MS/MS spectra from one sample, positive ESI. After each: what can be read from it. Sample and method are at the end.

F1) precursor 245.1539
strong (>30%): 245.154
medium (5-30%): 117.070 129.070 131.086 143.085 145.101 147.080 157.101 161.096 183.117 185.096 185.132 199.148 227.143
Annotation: The ion is C16H21O2+. Eluted at 206 s.
Annotated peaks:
- 117.070 = C9H9+ (loss of C7H12O2)
- 129.070 = C10H9+ (loss of C6H12O2)
- 143.085 = C11H11+ (loss of C5H10O2)
- 147.080 = C10H11O+ (loss of C6H10O)
- 157.101 = C12H13+ (loss of C4H8O2)
- 161.096 = C11H13O+ (loss of C5H8O)
- 183.117 = C14H15+ (loss of C2H6O2)
- 185.096 = C13H13O+ (loss of C3H8O)
- 185.132 = C14H17+ (loss of C2H4O2)
- 199.148 = C15H19+ (loss of CH2O2)
- 227.143 = C16H19O+ (loss of H2O)
- 245.154 = C16H21O2+ (precursor)

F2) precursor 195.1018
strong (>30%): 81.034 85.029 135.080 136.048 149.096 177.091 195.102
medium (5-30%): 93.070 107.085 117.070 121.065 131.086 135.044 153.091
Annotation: The ion is C11H15O3+. Eluted at 172 s.
Annotated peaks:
- 81.034 = C5H5O+ (loss of C6H10O2)
- 85.029 = C4H5O2+ (loss of C7H10O)
- 93.070 = C7H9+ (loss of C4H6O3)
- 107.085 = C8H11+ (loss of C3H4O3)
- 117.070 = C9H9+ (loss of C2H6O3)
- 121.065 = C8H9O+ (loss of C3H6O2)
- 135.044 = C8H7O2+ (loss of C3H8O)
- 135.080 = C9H11O+ (loss of C2H4O2)
- 149.096 = C10H13O+ (loss of CH2O2)
- 153.091 = C9H13O2+ (loss of C2H2O)
- 177.091 = C11H13O2+ (loss of H2O)
- 195.102 = C11H15O3+ (precursor)

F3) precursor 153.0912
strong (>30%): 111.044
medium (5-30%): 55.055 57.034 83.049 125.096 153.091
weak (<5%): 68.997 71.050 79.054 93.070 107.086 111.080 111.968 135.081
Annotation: The ion is C9H13O2+. Eluted at 201 s.
Annotated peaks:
- 55.055 = C4H7+ (loss of C5H6O2)
- 57.034 = C3H5O+ (loss of C6H8O)
- 83.049 = C5H7O+ (loss of C4H6O)
- 107.086 = C8H11+ (loss of CH2O2)
- 111.044 = C6H7O2+ (loss of C3H6)
- 125.096 = C8H13O+ (loss of CO)
- 153.091 = C9H13O2+ (precursor)

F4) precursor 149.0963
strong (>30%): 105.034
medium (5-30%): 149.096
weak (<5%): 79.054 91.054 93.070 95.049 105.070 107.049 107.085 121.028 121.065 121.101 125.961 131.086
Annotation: The ion is C10H13O+. Eluted at 192 s.
Annotated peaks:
- 93.070 = C7H9+ (loss of C3H4O)
- 105.034 = C7H5O+ (loss of C3H8)
- 149.096 = C10H13O+ (precursor)

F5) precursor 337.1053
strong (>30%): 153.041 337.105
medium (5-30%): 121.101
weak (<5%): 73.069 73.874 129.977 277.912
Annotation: Unassigned. Eluted at 167 s.

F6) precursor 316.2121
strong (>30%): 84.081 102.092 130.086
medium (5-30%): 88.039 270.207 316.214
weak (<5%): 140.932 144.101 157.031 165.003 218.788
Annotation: C16H30NO5+; most likely C16H29NO5 as [M+H]+. No structure assigned. Eluted at 175 s.
Annotated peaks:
- 84.081 = C5H10N+
- 88.039 = C3H6NO2+
- 102.092 = C5H12NO+
- 130.086 = C6H12NO2+ (loss of C10H18O3)
- 270.207 = C15H28NO3+ (loss of CH2O2)
- 316.214 = C16H30NO5+ (precursor)

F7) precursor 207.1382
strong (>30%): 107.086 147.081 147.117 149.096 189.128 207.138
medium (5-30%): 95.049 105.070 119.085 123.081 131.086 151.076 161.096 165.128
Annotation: C13H19O2+; most likely C13H18O2 as [M+H]+. No structure assigned. Eluted at 191 s.
Annotated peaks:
- 95.049 = C6H7O+ (loss of C7H12O)
- 105.070 = C8H9+ (loss of C5H10O2)
- 107.086 = C8H11+ (loss of C5H8O2)
- 119.085 = C9H11+ (loss of C4H8O2)
- 123.081 = C8H11O+ (loss of C5H8O)
- 147.081 = C10H11O+ (loss of C3H8O)
- 147.117 = C11H15+ (loss of C2H4O2)
- 149.096 = C10H13O+ (loss of C3H6O)
- 151.076 = C9H11O2+ (loss of C4H8)
- 161.096 = C11H13O+ (loss of C2H6O)
- 165.128 = C11H17O+ (loss of C2H2O)
- 189.128 = C13H17O+ (loss of H2O)
- 207.138 = C13H19O2+ (precursor)

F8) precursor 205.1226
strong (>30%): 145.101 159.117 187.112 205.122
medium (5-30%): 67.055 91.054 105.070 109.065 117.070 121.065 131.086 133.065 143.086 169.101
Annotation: The ion is C13H17O2+. Eluted at 207 s.
Annotated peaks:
- 67.055 = C5H7+ (loss of C8H10O2)
- 91.054 = C7H7+ (loss of C6H10O2)
- 105.070 = C8H9+ (loss of C5H8O2)
- 109.065 = C7H9O+ (loss of C6H8O)
- 117.070 = C9H9+ (loss of C4H8O2)
- 121.065 = C8H9O+ (loss of C5H8O)
- 133.065 = C9H9O+ (loss of C4H8O)
- 143.086 = C11H11+ (loss of C2H6O2)
- 159.117 = C12H15+ (loss of CH2O2)
- 169.101 = C13H13+ (loss of 2 H2O)
- 187.112 = C13H15O+ (loss of H2O)
- 205.122 = C13H17O2+ (precursor)

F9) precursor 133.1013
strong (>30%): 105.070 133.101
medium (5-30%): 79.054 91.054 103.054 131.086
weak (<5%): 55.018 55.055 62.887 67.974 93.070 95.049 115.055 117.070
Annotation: The ion is C10H13+. Eluted at 177 s.
Annotated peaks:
- 79.054 = C6H7+ (loss of C4H6)
- 91.054 = C7H7+ (loss of C3H6)
- 103.054 = C8H7+ (loss of C2H6)
- 105.070 = C8H9+ (loss of C2H4)

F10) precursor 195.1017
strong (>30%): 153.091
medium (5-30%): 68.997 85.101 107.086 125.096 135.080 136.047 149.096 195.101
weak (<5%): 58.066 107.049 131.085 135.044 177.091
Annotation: The ion is C11H15O3+. Eluted at 202 s.
Annotated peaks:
- 68.997 = C3HO2+ (loss of C8H14O)
- 107.086 = C8H11+ (loss of C3H4O3)
- 125.096 = C8H13O+ (loss of C3H2O2)
- 135.044 = C8H7O2+ (loss of C3H8O)
- 135.080 = C9H11O+ (loss of C2H4O2)
- 149.096 = C10H13O+ (loss of CH2O2)
- 153.091 = C9H13O2+ (loss of C2H2O)
- 177.091 = C11H13O2+ (loss of H2O)
- 195.101 = C11H15O3+ (precursor)

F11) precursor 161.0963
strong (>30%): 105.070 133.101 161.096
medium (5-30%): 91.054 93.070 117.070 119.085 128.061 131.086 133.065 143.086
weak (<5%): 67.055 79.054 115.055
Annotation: The ion is C11H13O+. Eluted at 179 s.
Annotated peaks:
- 67.055 = C5H7+ (loss of C6H6O)
- 79.054 = C6H7+ (loss of C5H6O)
- 91.054 = C7H7+ (loss of C4H6O)
- 93.070 = C7H9+ (loss of C4H4O)
- 105.070 = C8H9+ (loss of C3H4O)
- 115.055 = C9H7+ (loss of C2H6O)
- 117.070 = C9H9+ (loss of C2H4O)
- 119.085 = C9H11+ (loss of C2H2O)
- 133.065 = C9H9O+ (loss of C2H4)
- 143.086 = C11H11+ (loss of H2O)
- 161.096 = C11H13O+ (precursor)

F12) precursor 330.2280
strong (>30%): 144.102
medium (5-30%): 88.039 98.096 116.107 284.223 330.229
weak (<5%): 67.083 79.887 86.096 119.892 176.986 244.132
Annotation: The ion is C17H32NO5+. Eluted at 193 s.
Annotated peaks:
- 88.039 = C3H6NO2+
- 98.096 = C6H12N+
- 116.107 = C6H14NO+
- 144.102 = C7H14NO2+ (loss of C10H18O3)
- 284.223 = C16H30NO3+ (loss of CH2O2)
- 330.229 = C17H32NO5+ (precursor)

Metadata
Source given for the study: environmental samples
Acquired on: Q Exactive
Preparation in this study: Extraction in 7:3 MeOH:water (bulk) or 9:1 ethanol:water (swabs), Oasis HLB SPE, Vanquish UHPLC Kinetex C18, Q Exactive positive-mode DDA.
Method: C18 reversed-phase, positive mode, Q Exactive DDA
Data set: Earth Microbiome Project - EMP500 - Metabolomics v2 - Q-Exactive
